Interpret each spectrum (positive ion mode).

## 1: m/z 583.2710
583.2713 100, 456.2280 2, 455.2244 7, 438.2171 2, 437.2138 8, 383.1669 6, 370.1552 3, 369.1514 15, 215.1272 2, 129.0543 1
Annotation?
Likely formula C27H44O12 ([M+Na]+, ion C27H44NaO12+). Class: Carboxylic acids and derivatives. Observed at 15.6 min.
Annotated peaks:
129.0543 C6H9O3+
215.1272 C11H19O4+
369.1514 C16H26NaO8+
383.1669 C17H28NaO8+
437.2138 C21H34NaO8+ loss of C6H10O4
455.2244 C21H36NaO9+ loss of C6H8O3
583.2713 C27H44NaO12+ precursor

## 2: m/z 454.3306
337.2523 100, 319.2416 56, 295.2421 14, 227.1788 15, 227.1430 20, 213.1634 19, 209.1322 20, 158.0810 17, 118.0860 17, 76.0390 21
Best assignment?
Likely formula C29H47NO5 ([M+H-2H2O]+, ion C29H44NO3+). Observed at 15.8 min.
Annotated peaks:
76.0390 C2H6NO2+
118.0860 C5H12NO2+
158.0810 C7H12NO3+
209.1322 C16H17+
213.1634 C16H21+
227.1430 C16H19O+
227.1788 C17H23+
295.2421 C22H31+ loss of C7H13NO3
319.2416 C24H31+ loss of C5H13NO3
337.2523 C24H33O+ loss of C5H11NO2

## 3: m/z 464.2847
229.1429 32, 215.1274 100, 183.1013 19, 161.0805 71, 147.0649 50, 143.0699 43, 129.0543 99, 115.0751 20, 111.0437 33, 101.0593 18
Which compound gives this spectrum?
Likely formula C22H38O9 ([M+NH4]+, ion C22H42NO9+). Observed at 16.0 min.
Annotated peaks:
101.0593 C5H9O2+
111.0437 C6H7O2+
115.0751 C6H11O2+
129.0543 C6H9O3+
143.0699 C7H11O3+
147.0649 C6H11O4+
161.0805 C7H13O4+
183.1013 C10H15O3+
215.1274 C11H19O4+
229.1429 C12H21O4+

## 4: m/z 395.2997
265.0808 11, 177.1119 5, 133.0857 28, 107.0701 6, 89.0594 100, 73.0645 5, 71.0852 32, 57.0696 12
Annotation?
Likely formula C20H42O7 ([M+H]+, ion C20H43O7+). Observed at 16.2 min.
Annotated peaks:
57.0696 C4H9+
71.0852 C5H11+
73.0645 C4H9O+
89.0594 C4H9O2+
107.0701 C4H11O3+
133.0857 C6H13O3+
177.1119 C8H17O4+
Possible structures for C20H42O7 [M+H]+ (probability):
CCCCCCCCOCCOCCOCCOCCOCCOCCO (0.46)
not listed (0.54)

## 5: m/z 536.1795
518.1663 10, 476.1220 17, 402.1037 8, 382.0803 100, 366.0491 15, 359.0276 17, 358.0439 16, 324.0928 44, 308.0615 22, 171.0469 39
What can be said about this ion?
Formula only (level 4): C22H24F3N9O2S, [M+H]+. Observed at 16.2 min.
Annotated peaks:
359.0276 C10H6F3N8O2S+ loss of C12H19N
476.1220 C19H17F3N9OS+ loss of C3H8O
518.1663 C22H23F3N9OS+ loss of H2O

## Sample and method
Mass spectrometer: Q Exactive
Run type: blank
Dataset: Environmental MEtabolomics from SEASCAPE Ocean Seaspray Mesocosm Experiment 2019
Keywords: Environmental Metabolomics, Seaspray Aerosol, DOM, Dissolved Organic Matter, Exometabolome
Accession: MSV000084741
